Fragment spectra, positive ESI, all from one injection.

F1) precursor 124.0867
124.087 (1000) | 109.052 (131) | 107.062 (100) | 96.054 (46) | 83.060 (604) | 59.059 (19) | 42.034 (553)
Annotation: Composition C6H10N3+; not identified further. tR 69.4 min.
Fragment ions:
  124.087 C6H10N3+ precursor
  83.060 C4H7N2+ (C2H3N lost)
  42.034 C2H4N+ (C4H6N2 lost)

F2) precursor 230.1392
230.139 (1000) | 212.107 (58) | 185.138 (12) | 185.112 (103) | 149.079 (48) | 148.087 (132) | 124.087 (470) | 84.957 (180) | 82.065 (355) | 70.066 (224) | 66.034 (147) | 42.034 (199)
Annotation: Composition C12H16N5+; not identified further. tR 74.6 min.
Fragment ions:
  230.139 C12H16N5+ precursor
  148.087 C8H10N3+ (C4H6N2 lost)
  124.087 C6H10N3+
  82.065 C5H8N+
  66.034 C4H4N+
  42.034 C2H4N+

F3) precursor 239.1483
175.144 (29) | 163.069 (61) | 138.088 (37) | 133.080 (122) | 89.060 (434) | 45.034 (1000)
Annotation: Likely formula C10H22O6 ([M+H]+, ion C10H23O6+). tR 69.5 min.
Chance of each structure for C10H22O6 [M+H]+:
  pentaethylene glycol, OCCOCCOCCOCCOCCO (0.30)
  none of these (0.70)
Fragment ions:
  89.060 C4H9O2+
  45.034 C2H5O+

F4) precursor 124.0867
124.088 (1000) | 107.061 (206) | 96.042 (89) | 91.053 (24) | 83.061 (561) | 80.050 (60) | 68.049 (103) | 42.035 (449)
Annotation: Composition C6H10N3+; not identified further. tR 69.4 min.
Fragment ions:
  124.088 C6H10N3+ precursor
  107.061 C6H7N2+ (NH3 lost)
  83.061 C4H7N2+ (C2H3N lost)
  80.050 C5H6N+ (CH4N2 lost)
  68.049 C4H6N+ (C2H4N2 lost)
  42.035 C2H4N+ (C4H6N2 lost)

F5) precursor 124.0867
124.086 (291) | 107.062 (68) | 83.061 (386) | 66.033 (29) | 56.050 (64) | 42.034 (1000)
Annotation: Composition C6H10N3+; not identified further. tR 72.1 min.
Fragment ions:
  124.086 C6H10N3+ precursor
  83.061 C4H7N2+ (C2H3N lost)
  56.050 C3H6N+ (C3H4N2 lost)
  42.034 C2H4N+ (C4H6N2 lost)

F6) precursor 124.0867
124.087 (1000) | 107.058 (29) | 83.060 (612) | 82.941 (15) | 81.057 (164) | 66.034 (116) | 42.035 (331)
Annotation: Composition C6H10N3+; not identified further. tR 70.5 min.
Fragment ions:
  124.087 C6H10N3+ precursor
  83.060 C4H7N2+ (C2H3N lost)
  66.034 C4H4N+ (C2H6N2 lost)
  42.035 C2H4N+ (C4H6N2 lost)

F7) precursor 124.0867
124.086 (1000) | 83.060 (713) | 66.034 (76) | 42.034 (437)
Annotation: Composition C6H10N3+; not identified further. tR 73.7 min.
Fragment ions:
  124.086 C6H10N3+ precursor
  83.060 C4H7N2+ (C2H3N lost)
  66.034 C4H4N+ (C2H6N2 lost)
  42.034 C2H4N+ (C4H6N2 lost)

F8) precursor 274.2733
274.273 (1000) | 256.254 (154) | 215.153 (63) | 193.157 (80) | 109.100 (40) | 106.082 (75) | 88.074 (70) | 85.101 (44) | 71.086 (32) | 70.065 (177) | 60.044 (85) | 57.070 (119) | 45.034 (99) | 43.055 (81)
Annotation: Likely formula C16H35NO2 ([M+H]+, ion C16H36NO2+). tR 71.5 min.
Chance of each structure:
  Lauryldiethanolamine, CCCCCCCCCCCCN(CCO)CCO as [M+H]+ (0.39)
  Palmitic acid, CCCCCCCCCCCCCCCC(=O)O as [M+NH4]+ (0.06)
  none of these (0.55)
Fragment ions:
  274.273 C16H36NO2+ precursor
  109.100 C8H13+
  85.101 C6H13+
  71.086 C5H11+
  70.065 C4H8N+
  60.044 C2H6NO+
  57.070 C4H9+
  45.034 C2H5O+
  43.055 C3H7+

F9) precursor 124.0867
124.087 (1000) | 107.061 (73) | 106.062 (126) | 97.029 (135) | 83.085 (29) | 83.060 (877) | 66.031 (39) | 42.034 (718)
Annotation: Composition C6H10N3+; not identified further. tR 75.8 min.
Fragment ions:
  124.087 C6H10N3+ precursor
  107.061 C6H7N2+ (NH3 lost)
  83.060 C4H7N2+ (C2H3N lost)
  42.034 C2H4N+ (C4H6N2 lost)

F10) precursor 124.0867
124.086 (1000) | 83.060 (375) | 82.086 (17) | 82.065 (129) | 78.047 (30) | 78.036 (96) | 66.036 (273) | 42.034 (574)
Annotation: Composition C6H10N3+; not identified further. tR 74.3 min.
Fragment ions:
  124.086 C6H10N3+ precursor
  83.060 C4H7N2+ (C2H3N lost)
  82.065 C5H8N+ (CH2N2 lost)
  42.034 C2H4N+ (C4H6N2 lost)

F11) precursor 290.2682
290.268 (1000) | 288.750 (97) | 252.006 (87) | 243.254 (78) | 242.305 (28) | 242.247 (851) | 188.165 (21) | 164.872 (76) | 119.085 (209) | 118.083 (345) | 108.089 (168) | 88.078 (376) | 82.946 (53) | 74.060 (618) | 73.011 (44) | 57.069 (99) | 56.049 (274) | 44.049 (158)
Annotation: Composition C16H36NO3+; not identified further. tR 71.9 min.
Chance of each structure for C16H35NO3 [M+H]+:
  N,N-bis(2-hydroxyethyl)dodecan-1-amine oxide, CCCCCCCCCCCC[N+]([O-])(CCO)CCO (0.52)
  none of these (0.48)
Fragment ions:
  290.268 C16H36NO3+ precursor
  242.247 C15H32NO+ (CH4O2 lost)
  119.085 C9H11+
  74.060 C3H8NO+
  57.069 C4H9+
  56.049 C3H6N+
  44.049 C2H6N+

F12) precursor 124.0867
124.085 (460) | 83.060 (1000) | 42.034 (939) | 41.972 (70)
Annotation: Composition C6H10N3+; not identified further. tR 72.6 min.
Fragment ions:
  83.060 C4H7N2+ (C2H3N lost)
  42.034 C2H4N+ (C4H6N2 lost)

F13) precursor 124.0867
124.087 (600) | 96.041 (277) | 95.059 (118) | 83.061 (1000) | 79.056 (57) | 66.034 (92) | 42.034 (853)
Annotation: Composition C6H10N3+; not identified further. tR 73.7 min.
Fragment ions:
  124.087 C6H10N3+ precursor
  83.061 C4H7N2+ (C2H3N lost)
  66.034 C4H4N+ (C2H6N2 lost)
  42.034 C2H4N+ (C4H6N2 lost)

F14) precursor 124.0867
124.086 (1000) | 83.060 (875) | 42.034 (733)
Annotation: Composition C6H10N3+; not identified further. tR 74.8 min.
Fragment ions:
  124.086 C6H10N3+ precursor
  83.060 C4H7N2+ (C2H3N lost)
  42.034 C2H4N+ (C4H6N2 lost)

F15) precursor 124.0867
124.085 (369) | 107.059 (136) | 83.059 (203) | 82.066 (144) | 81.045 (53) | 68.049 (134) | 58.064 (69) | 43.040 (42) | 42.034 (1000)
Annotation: Composition C6H10N3+; not identified further. tR 76.4 min.
Fragment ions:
  107.059 C6H7N2+ (NH3 lost)
  83.059 C4H7N2+ (C2H3N lost)
  82.066 C5H8N+ (CH2N2 lost)
  81.045 C4H5N2+ (C2H5N lost)
  68.049 C4H6N+ (C2H4N2 lost)
  42.034 C2H4N+ (C4H6N2 lost)

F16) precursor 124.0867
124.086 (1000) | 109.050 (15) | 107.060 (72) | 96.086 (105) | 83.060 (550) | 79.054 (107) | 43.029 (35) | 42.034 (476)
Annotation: Composition C6H10N3+; not identified further. tR 73.2 min.
Fragment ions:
  124.086 C6H10N3+ precursor
  107.060 C6H7N2+ (NH3 lost)
  83.060 C4H7N2+ (C2H3N lost)
  42.034 C2H4N+ (C4H6N2 lost)

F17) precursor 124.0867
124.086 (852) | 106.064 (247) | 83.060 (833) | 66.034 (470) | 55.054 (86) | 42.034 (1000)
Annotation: Composition C6H10N3+; not identified further. tR 75.3 min.
Fragment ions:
  124.086 C6H10N3+ precursor
  83.060 C4H7N2+ (C2H3N lost)
  66.034 C4H4N+ (C2H6N2 lost)
  55.054 C4H7+ (C2H3N3 lost)
  42.034 C2H4N+ (C4H6N2 lost)

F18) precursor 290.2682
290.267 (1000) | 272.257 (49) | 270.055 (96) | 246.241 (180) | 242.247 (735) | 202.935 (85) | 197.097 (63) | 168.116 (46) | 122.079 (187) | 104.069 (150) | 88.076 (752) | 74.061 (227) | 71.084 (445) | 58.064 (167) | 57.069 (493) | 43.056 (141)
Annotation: Composition C16H36NO3+; not identified further. tR 71.8 min.
Chance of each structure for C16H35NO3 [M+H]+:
  N,N-bis(2-hydroxyethyl)dodecan-1-amine oxide, CCCCCCCCCCCC[N+]([O-])(CCO)CCO (0.52)
  none of these (0.48)
Fragment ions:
  290.267 C16H36NO3+ precursor
  272.257 C16H34NO2+ (H2O lost)
  246.241 C14H32NO2+ (C2H4O lost)
  242.247 C15H32NO+ (CH4O2 lost)
  88.076 C4H10NO+
  74.061 C3H8NO+
  57.069 C4H9+

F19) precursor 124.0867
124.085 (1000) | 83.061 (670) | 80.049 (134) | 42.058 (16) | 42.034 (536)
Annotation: Composition C6H10N3+; not identified further. tR 71.0 min.
Fragment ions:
  124.085 C6H10N3+ precursor
  83.061 C4H7N2+ (C2H3N lost)
  80.049 C5H6N+ (CH4N2 lost)
  42.034 C2H4N+ (C4H6N2 lost)

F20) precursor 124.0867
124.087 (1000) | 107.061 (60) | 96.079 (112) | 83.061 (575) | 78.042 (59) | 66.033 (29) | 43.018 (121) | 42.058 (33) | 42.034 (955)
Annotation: Composition C6H10N3+; not identified further. tR 70.5 min.
Fragment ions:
  124.087 C6H10N3+ precursor
  107.061 C6H7N2+ (NH3 lost)
  83.061 C4H7N2+ (C2H3N lost)
  42.034 C2H4N+ (C4H6N2 lost)

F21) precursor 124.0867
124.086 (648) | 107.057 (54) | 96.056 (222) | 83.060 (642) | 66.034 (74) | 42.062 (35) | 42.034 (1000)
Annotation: Composition C6H10N3+; not identified further. tR 74.8 min.
Fragment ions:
  124.086 C6H10N3+ precursor
  96.056 C4H6N3+ (C2H4 lost)
  83.060 C4H7N2+ (C2H3N lost)
  66.034 C4H4N+ (C2H6N2 lost)
  42.034 C2H4N+ (C4H6N2 lost)

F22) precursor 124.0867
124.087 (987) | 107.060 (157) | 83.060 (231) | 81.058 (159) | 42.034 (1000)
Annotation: Composition C6H10N3+; not identified further. tR 74.2 min.
Fragment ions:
  124.087 C6H10N3+ precursor
  107.060 C6H7N2+ (NH3 lost)
  83.060 C4H7N2+ (C2H3N lost)
  42.034 C2H4N+ (C4H6N2 lost)

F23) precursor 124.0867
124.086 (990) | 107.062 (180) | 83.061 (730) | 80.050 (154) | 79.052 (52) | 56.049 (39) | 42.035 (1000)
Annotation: Composition C6H10N3+; not identified further. tR 73.2 min.
Fragment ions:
  124.086 C6H10N3+ precursor
  83.061 C4H7N2+ (C2H3N lost)
  80.050 C5H6N+ (CH4N2 lost)
  42.035 C2H4N+ (C4H6N2 lost)

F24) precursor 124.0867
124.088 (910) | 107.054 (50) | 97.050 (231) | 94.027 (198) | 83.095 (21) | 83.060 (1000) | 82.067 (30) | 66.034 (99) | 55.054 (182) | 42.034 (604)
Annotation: Composition C6H10N3+; not identified further. tR 70.0 min.
Fragment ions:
  124.088 C6H10N3+ precursor
  83.060 C4H7N2+ (C2H3N lost)
  66.034 C4H4N+ (C2H6N2 lost)
  55.054 C4H7+ (C2H3N3 lost)
  42.034 C2H4N+ (C4H6N2 lost)

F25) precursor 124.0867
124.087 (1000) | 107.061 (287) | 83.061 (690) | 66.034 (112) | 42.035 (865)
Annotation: Composition C6H10N3+; not identified further. tR 72.6 min.
Fragment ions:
  124.087 C6H10N3+ precursor
  107.061 C6H7N2+ (NH3 lost)
  83.061 C4H7N2+ (C2H3N lost)
  66.034 C4H4N+ (C2H6N2 lost)
  42.035 C2H4N+ (C4H6N2 lost)

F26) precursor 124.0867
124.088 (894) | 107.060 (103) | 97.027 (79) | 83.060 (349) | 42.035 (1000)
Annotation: Composition C6H10N3+; not identified further. tR 75.3 min.
Fragment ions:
  124.088 C6H10N3+ precursor
  107.060 C6H7N2+ (NH3 lost)
  83.060 C4H7N2+ (C2H3N lost)
  42.035 C2H4N+ (C4H6N2 lost)

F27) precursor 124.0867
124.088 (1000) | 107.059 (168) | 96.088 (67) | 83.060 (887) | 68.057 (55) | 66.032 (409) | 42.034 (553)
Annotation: Composition C6H10N3+; not identified further. tR 71.6 min.
Fragment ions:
  124.088 C6H10N3+ precursor
  83.060 C4H7N2+ (C2H3N lost)
  42.034 C2H4N+ (C4H6N2 lost)

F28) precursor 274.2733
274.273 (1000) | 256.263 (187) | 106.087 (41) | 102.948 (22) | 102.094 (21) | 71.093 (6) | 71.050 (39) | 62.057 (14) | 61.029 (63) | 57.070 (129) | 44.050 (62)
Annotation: Composition C16H36NO2+; not identified further. tR 72.6 min.
Chance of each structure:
  Palmitic acid, CCCCCCCCCCCCCCCC(=O)O as [M+NH4]+ (0.30)
  Lauryldiethanolamine, CCCCCCCCCCCCN(CCO)CCO as [M+H]+ (0.05)
  none of these (0.65)
Fragment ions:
  274.273 C16H36NO2+ precursor
  256.263 C16H34NO+ (H2O lost)
  106.087 C4H12NO2+
  71.050 C4H7O+
  61.029 C2H5O2+
  57.070 C4H9+
  44.050 C2H6N+

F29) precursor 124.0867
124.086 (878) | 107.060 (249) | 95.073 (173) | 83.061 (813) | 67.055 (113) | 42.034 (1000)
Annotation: Composition C6H10N3+; not identified further. tR 69.9 min.
Fragment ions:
  124.086 C6H10N3+ precursor
  107.060 C6H7N2+ (NH3 lost)
  67.055 C5H7+ (CH3N3 lost)
  42.034 C2H4N+ (C4H6N2 lost)

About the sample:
Source: Homo sapiens
Instrument: 6545 Q-TOF LC/MS
Dose: 15 uL injection
Dataset: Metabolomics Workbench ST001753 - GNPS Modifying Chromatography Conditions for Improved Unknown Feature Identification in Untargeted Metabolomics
Tags: GNPS
